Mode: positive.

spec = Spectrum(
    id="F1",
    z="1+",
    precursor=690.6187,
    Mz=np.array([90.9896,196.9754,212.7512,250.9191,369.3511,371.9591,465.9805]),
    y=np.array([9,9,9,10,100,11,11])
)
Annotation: CE 20:4, C47H76O2, [M+NH4]+; cholesteryl ester by its class-specific fragments.
Fragment ions: m/z 369.3511 C27H45+

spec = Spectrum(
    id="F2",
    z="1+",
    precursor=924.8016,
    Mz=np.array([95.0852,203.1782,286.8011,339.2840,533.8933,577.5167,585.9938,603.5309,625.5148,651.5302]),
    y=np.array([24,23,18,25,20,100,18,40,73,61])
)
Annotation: Lipid: TG 56:6 (C59H102O6, [M+NH4]+).
Fragment ions: m/z 651.5302 C43H71O4+; m/z 625.5148 C41H69O4+; m/z 603.5309 C39H71O4+; m/z 577.5167 C37H69O4+; m/z 203.1782 C15H23+; m/z 95.0852 C7H11+

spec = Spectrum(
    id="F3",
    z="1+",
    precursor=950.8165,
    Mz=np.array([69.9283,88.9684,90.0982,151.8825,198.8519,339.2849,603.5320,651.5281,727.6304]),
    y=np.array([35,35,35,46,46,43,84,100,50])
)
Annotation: triacylglycerol; TG 58:7; C61H104O6; [M+NH4]+.
Fragment ions: m/z 603.5320 C39H71O4+

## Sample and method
Sample origin: Homo sapiens
Acquired on: Thermo Q Exactive Orbitrap
Extract: butanol-methanol 1:1
Strain: CWR22res
Material: prostate cancer cells
Genotype: empty vector control
Run details: condition: CWR22res_EV; chromatography: Reversed phase; Acquity CSH C18 (100 x 2.1mm, 1.7um)
Dataset: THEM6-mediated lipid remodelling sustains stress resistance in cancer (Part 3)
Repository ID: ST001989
